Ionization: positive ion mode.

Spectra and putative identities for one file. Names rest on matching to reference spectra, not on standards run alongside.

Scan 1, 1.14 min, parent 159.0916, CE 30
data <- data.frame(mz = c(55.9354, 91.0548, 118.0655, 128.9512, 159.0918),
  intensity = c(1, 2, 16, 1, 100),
  ann = c(NA, "C7H7+ (loss of C3H4N2)", "C8H8N+ (loss of C2H3N)", NA, "precursor"))
Identity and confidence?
Ion formula C10H11N2+; adduct and structure open. (p = 0.98)

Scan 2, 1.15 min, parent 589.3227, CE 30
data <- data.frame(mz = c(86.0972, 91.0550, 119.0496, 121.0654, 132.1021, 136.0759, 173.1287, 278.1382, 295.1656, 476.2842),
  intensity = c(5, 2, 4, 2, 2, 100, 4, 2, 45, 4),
  ann = c("C5H12N+", NA, "C8H7O+", NA, NA, "C8H10NO+", "C8H17N2O2+", NA, "C15H23N2O4+", NA))
Identity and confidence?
Ion formula C30H45N4O8+; adduct and structure open. Class: Carboxylic acids and derivatives. (p = 0.99).
Candidates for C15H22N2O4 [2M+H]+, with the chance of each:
- H-Tyr-Leu-OH, CC(C)CC(NC(=O)C(N)Cc1ccc(O)cc1)C(=O)O: 30%
- H-Tyr-Ile-OH, CCC(C)C(NC(=O)C(N)Cc1ccc(O)cc1)C(=O)O: 27%
- CCCCC(NC(=O)C(N)Cc1ccc(O)cc1)C(=O)O: 3%
- something else: 40%

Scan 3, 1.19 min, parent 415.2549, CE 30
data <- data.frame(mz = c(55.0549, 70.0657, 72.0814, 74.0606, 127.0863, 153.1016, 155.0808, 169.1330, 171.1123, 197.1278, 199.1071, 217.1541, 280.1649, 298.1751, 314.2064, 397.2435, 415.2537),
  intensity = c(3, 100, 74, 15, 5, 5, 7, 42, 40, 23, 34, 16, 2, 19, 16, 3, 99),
  ann = c(NA, "C4H8N+", "C4H10N+", "C3H8NO+", "C6H11N2O+", "C8H13N2O+", "C7H11N2O2+", "C9H17N2O+", "C8H15N2O2+", "C10H17N2O2+", "C9H15N2O3+", "C10H21N2O3+ (loss of C9H14N2O3)", NA, NA, NA, NA, "precursor"))
Which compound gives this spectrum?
C19H35N4O6+; most likely C19H34N4O6 as [M+H]+. No structure assigned. (p = 1.00).
Candidates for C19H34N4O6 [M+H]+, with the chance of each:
- CC(C)C(NC(=O)C(NC(=O)C1CCCN1C(=O)C(N)C(C)O)C(C)C)C(=O)O (in silico): 21%
- something else: 79%

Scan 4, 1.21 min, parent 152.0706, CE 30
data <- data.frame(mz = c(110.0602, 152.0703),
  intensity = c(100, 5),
  ann = c("C6H8NO+ (loss of C2H2O)", "precursor"))
Best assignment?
C8H10NO2+; most likely C8H9NO2 as [M+H]+. No structure assigned. (p = 0.96).
Candidates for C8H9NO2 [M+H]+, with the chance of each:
- Acetaminophen, CC(=O)Nc1ccc(O)cc1: 43%
- 2-Acetamidophenol, CC(=O)Nc1ccccc1O: 18%
- something else: 39%

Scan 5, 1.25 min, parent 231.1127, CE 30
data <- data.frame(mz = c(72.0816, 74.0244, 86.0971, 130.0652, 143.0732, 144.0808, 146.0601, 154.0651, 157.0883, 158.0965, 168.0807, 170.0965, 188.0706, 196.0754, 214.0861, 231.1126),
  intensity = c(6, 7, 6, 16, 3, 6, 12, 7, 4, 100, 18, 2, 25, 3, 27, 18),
  ann = c(NA, "C2H4NO2+ (loss of C11H11N)", NA, "C9H8N+ indolylmethyl (quinolinium)", NA, "C10H10N+ (loss of C3H5NO2)", "C9H8NO+ (loss of C4H7NO)", "C11H8N+ (loss of C2H7NO2)", NA, "C11H12N+ (loss of C2H3NO2)", "C12H10N+ (loss of CH5NO2)", "C12H12N+ (loss of CH3NO2)", "C11H10NO2+ (loss of C2H5N)", "C13H10NO+ (loss of H2O + NH3)", "C13H12NO2+ (loss of NH3)", "precursor"))
What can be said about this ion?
Putatively Tetrahydroharman-3-carboxylic acid (C13H14N2O2, [M+H]+): CC1NC(C(=O)O)Cc2c1[nH]c1ccccc21 Stereochemistry is not determined.

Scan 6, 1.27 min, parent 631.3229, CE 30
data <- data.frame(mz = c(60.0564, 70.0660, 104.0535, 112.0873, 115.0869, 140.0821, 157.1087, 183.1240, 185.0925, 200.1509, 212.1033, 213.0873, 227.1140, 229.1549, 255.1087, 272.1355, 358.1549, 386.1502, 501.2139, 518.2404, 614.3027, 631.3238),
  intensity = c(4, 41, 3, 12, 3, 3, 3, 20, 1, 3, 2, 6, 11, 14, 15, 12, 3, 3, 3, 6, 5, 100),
  ann = c(NA, "C4H8N+", "C4H10NS+", "C5H10N3+", "C5H11N2O+", "C6H10N3O+", "C6H13N4O+", "C8H15N4O+", NA, "C8H18N5O+", "C9H14N3O3+", NA, "C9H15N4O3+", "C11H21N2O3+", NA, "C10H18N5O4+", "C14H24N5O4S+", "C15H24N5O5S+", "C20H33N6O7S+ (loss of C6H14N2O)", "C20H36N7O7S+ (loss of C6H11NO)", NA, "precursor"))
Best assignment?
C26H47N8O8S+; most likely C26H46N8O8S as [M+H]+. No structure assigned. Class: Polypeptides. (p = 0.92).
Candidates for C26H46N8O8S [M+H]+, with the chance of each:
- CSCCC(NC(=O)C(CC(=O)O)NC(=O)C(N)CCCNC(=N)N)C(=O)N1CCCC1C(=O)NC(CC(C)C)C(=O)O (in silico): 11%
- something else: 89%

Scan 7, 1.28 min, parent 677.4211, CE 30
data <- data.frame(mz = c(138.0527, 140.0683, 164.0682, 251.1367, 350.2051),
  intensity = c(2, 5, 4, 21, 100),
  ann = c(NA, "C5H11NNaO2+", NA, "C11H20N2NaO3+", "C16H29N3NaO4+"))
Which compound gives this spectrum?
Ion formula C32H58N6NaO8+; adduct and structure open. This ion alone may not settle the call. (p = 0.98)

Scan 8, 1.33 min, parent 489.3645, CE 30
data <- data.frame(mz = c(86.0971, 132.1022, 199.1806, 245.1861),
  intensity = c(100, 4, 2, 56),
  ann = c("C5H12N+", NA, NA, "C12H25N2O3+"))
What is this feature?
Ion formula C24H49N4O6+; adduct and structure open. (p = 1.00)
